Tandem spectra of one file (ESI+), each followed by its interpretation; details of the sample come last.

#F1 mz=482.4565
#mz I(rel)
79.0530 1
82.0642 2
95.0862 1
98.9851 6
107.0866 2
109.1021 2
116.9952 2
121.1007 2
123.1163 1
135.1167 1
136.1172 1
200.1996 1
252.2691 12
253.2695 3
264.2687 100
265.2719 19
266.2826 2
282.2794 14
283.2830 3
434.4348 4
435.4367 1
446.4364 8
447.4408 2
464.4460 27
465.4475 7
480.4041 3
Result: Level 3: Cer 18:1;O2/12:0 | C30H59NO3 | [M+H]+. Double-bond positions are not determined. Retention 7.6 min.
Peak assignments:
  464.4460: C30H58NO2+ (loss of H2O)
  446.4364: C30H56NO+ (loss of 2 H2O)
  282.2794: C18H36NO+
  264.2687: C18H34N+
  252.2691: C17H34N+

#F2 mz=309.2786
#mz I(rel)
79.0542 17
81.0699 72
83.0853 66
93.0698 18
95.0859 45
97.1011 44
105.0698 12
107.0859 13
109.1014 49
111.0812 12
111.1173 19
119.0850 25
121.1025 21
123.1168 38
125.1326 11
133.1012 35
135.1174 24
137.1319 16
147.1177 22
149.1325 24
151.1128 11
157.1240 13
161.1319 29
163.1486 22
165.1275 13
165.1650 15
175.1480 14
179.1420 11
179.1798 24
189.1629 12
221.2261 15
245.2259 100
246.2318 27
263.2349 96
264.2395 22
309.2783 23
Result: Likely formula C20H36O2 ([M+H]+, ion C20H37O2+). Class: Fatty Acyls. Estimated probability 0.97. Retention 7.6 min.
Peak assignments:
  309.2783: precursor
  245.2259: C18H29+ (loss of C2H8O2)
  221.2261: C16H29+ (loss of C4H8O2)
  179.1798: C13H23+
  179.1420: C12H19O+
  165.1275: C11H17O+
  163.1486: C12H19+
  161.1319: C12H17+
  149.1325: C11H17+
  147.1177: C11H15+
  137.1319: C10H17+
  135.1174: C10H15+
  133.1012: C10H13+
  125.1326: C9H17+
  123.1168: C9H15+
  119.0850: C9H11+
  111.1173: C8H15+
  111.0812: C7H11O+
  109.1014: C8H13+
  107.0859: C8H11+
  105.0698: C8H9+
  97.1011: C7H13+
  95.0859: C7H11+
  93.0698: C7H9+
  83.0853: C6H11+
  81.0699: C6H9+
  79.0542: C6H7+

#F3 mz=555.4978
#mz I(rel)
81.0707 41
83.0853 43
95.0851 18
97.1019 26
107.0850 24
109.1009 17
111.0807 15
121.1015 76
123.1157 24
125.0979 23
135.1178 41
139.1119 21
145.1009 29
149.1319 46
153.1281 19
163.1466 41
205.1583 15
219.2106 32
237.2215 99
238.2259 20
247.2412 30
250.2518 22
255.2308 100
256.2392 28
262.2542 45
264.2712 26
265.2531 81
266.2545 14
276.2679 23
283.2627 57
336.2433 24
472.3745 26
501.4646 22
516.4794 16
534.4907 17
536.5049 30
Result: Likely formula C34H66O5 ([M+H]+, ion C34H67O5+). Class: Fatty Acyls. Estimated probability 0.91. Retention 8.0 min.
Peak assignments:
  501.4646: C34H61O2+ (loss of 3 H2O)
  283.2627: C18H35O2+
  265.2531: C18H33O+
  255.2308: C16H31O2+
  247.2412: C18H31+
  237.2215: C16H29O+
  219.2106: C16H27+
  205.1583: C14H21O+
  153.1281: C10H17O+
  149.1319: C11H17+
  145.1009: C11H13+
  139.1119: C9H15O+
  121.1015: C9H13+
  111.0807: C7H11O+
  109.1009: C8H13+
  107.0850: C8H11+
  97.1019: C7H13+
  95.0851: C7H11+
  83.0853: C6H11+
  81.0707: C6H9+

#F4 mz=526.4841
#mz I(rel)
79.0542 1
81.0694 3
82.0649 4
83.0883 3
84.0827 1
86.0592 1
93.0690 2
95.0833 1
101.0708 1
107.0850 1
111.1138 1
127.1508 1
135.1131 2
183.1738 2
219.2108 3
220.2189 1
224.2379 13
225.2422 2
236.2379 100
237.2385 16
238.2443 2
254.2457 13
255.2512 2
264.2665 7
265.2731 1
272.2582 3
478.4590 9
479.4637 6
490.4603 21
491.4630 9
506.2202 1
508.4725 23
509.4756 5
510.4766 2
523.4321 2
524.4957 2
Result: The ion is C32H64NO4+. Estimated probability 1.00. Retention 7.8 min.
Peak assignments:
  508.4725: C32H62NO3+ (loss of H2O)
  490.4603: C32H60NO2+ (loss of 2 H2O)
  236.2379: C16H30N+
  224.2379: C15H30N+
  82.0649: C5H8N+

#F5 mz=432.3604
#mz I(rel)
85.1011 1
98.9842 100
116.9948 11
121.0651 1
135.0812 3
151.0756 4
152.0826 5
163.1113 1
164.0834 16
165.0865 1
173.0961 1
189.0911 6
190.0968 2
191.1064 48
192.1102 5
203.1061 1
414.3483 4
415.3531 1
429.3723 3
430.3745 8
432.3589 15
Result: No annotation. Retention 7.6 min.

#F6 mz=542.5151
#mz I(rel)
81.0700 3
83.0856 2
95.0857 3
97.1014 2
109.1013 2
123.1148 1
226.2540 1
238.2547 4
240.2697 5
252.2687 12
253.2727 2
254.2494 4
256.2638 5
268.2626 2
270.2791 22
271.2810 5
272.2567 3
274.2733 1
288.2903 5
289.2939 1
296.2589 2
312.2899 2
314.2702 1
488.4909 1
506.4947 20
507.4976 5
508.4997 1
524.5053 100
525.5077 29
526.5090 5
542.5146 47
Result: Likely formula C33H67NO4 ([M+H]+, ion C33H68NO4+). Class: Sphingolipids. Estimated probability 0.99. Retention 7.9 min.
Peak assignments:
  542.5146: precursor
  524.5053: C33H66NO3+ (loss of H2O)
  506.4947: C33H64NO2+ (loss of 2 H2O)
  288.2903: C17H38NO2+
  270.2791: C17H36NO+
  256.2638: C16H34NO+
  252.2687: C17H34N+

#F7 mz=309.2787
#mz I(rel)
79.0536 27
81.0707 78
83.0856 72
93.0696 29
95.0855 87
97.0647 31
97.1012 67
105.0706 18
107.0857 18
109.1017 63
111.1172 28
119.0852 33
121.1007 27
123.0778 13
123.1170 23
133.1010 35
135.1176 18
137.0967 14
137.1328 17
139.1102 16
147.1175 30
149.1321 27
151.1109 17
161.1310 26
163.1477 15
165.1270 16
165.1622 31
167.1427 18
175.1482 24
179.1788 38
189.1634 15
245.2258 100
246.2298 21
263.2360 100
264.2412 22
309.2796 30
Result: Likely formula C20H36O2 ([M+H]+, ion C20H37O2+). Class: Fatty Acyls. Estimated probability 0.96. Retention 7.5 min.
Peak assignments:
  309.2796: precursor
  263.2360: C18H31O+ (loss of C2H6O)
  245.2258: C18H29+ (loss of C2H8O2)
  179.1788: C13H23+
  167.1427: C11H19O+
  165.1270: C11H17O+
  163.1477: C12H19+
  151.1109: C10H15O+
  149.1321: C11H17+
  147.1175: C11H15+
  137.1328: C10H17+
  137.0967: C9H13O+
  135.1176: C10H15+
  133.1010: C10H13+
  123.1170: C9H15+
  121.1007: C9H13+
  119.0852: C9H11+
  111.1172: C8H15+
  109.1017: C8H13+
  107.0857: C8H11+
  105.0706: C8H9+
  97.1012: C7H13+
  97.0647: C6H9O+
  95.0855: C7H11+
  93.0696: C7H9+
  83.0856: C6H11+
  81.0707: C6H9+
  79.0536: C6H7+

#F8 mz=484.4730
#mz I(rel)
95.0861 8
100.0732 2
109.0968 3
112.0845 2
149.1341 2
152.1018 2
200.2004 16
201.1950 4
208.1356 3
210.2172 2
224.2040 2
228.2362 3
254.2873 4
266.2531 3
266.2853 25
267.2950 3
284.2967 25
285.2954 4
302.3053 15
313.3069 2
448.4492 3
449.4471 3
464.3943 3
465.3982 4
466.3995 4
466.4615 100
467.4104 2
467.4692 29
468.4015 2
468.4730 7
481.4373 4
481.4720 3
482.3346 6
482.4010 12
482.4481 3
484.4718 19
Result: Likely formula C30H61NO3 ([M+H]+, ion C30H62NO3+). Class: Sphingolipids. Estimated probability 0.96. Retention 7.9 min.
Peak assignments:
  484.4718: precursor
  466.4615: C30H60NO2+ (loss of H2O)
  302.3053: C18H40NO2+
  200.2004: C12H26NO+
  95.0861: C7H11+

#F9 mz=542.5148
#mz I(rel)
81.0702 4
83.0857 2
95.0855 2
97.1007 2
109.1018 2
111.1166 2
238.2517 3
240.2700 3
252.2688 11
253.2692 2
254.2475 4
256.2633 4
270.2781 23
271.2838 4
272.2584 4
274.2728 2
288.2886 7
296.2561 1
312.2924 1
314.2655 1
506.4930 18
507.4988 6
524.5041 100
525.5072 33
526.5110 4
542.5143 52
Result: Likely formula C33H67NO4 ([M+H]+, ion C33H68NO4+). Class: Sphingolipids. Estimated probability 1.00. Retention 7.8 min.
Peak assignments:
  542.5143: precursor
  524.5041: C33H66NO3+ (loss of H2O)
  506.4930: C33H64NO2+ (loss of 2 H2O)
  288.2886: C17H38NO2+
  270.2781: C17H36NO+
  256.2633: C16H34NO+
  254.2475: C16H32NO+
  252.2688: C17H34N+
  81.0702: C6H9+

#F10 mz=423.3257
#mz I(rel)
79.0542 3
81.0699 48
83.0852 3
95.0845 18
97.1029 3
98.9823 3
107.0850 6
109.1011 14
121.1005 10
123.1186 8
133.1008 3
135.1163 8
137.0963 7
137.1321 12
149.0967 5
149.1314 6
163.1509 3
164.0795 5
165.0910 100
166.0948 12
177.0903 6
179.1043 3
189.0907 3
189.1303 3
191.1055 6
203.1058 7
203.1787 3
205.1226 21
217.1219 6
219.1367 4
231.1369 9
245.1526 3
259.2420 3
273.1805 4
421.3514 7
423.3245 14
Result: The ion is C29H43O2+. Class: Prenol lipids. Estimated probability 1.00. Retention 8.0 min.
Peak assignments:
  423.3245: precursor
  231.1369: C15H19O2+
  217.1219: C14H17O2+
  205.1226: C13H17O2+
  203.1058: C13H15O2+
  177.0903: C11H13O2+
  165.0910: C10H13O2+
  149.0967: C10H13O+
  137.1321: C10H17+
  137.0963: C9H13O+
  135.1163: C10H15+
  121.1005: C9H13+
  109.1011: C8H13+
  107.0850: C8H11+
  95.0845: C7H11+
  81.0699: C6H9+
Candidates, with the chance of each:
  Vatiquinone, CC(C)=CCCC(C)=CCCC(C)=CCCC(C)(O)CCC1=C(C)C(=O)C(C)=C(C)C1=O as [M+H-H2O]+ 30%
  CC(C)=CCCC(C)=CC=CC(C)=CCCC1(C)CCc2c(C)c(O)c(C)c(C)c2O1 as [M+H]+ 10%
  none of these 60%

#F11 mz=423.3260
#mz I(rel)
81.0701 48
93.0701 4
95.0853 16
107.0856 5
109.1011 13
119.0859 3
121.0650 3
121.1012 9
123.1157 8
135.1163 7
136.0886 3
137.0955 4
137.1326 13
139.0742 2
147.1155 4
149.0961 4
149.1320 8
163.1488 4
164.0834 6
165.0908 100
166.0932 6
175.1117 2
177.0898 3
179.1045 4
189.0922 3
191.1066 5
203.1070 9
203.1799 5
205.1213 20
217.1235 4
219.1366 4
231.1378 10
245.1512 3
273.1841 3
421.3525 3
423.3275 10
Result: The ion is C29H43O2+. Class: Prenol lipids. Estimated probability 1.00. Retention 8.0 min.
Peak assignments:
  423.3275: precursor
  231.1378: C15H19O2+
  205.1213: C13H17O2+
  203.1799: C15H23+
  203.1070: C13H15O2+
  191.1066: C12H15O2+
  165.0908: C10H13O2+
  163.1488: C12H19+
  149.1320: C11H17+
  137.1326: C10H17+
  135.1163: C10H15+
  121.1012: C9H13+
  109.1011: C8H13+
  107.0856: C8H11+
  95.0853: C7H11+
  93.0701: C7H9+
  81.0701: C6H9+
Candidates, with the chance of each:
  Vatiquinone, CC(C)=CCCC(C)=CCCC(C)=CCCC(C)(O)CCC1=C(C)C(=O)C(C)=C(C)C1=O as [M+H-H2O]+ 30%
  CC(C)=CCCC(C)=CC=CC(C)=CCCC1(C)CCc2c(C)c(O)c(C)c(C)c2O1 as [M+H]+ 10%
  none of these 60%

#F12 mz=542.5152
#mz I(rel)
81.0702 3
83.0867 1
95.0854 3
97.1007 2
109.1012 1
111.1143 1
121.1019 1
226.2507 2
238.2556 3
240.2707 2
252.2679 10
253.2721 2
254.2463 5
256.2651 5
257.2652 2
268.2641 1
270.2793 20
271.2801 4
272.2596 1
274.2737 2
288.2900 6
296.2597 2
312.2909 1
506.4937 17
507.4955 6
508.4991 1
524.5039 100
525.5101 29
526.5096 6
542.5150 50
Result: Likely formula C33H67NO4 ([M+H]+, ion C33H68NO4+). Class: Sphingolipids. Estimated probability 0.99. Retention 7.9 min.
Peak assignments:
  542.5150: precursor
  524.5039: C33H66NO3+ (loss of H2O)
  506.4937: C33H64NO2+ (loss of 2 H2O)
  288.2900: C17H38NO2+
  270.2793: C17H36NO+
  252.2679: C17H34N+

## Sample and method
Sample origin: Homo sapiens
Mass spectrometer: maXis
Study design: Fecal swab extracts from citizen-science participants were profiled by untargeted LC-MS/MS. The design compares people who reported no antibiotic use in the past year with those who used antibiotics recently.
Material: feces (swab extract)
Extract: 90% ethanol
Method: RP C18 LC-MS/MS positive, maXis qTOF
Title: AMG 500 antibiotics 09222016
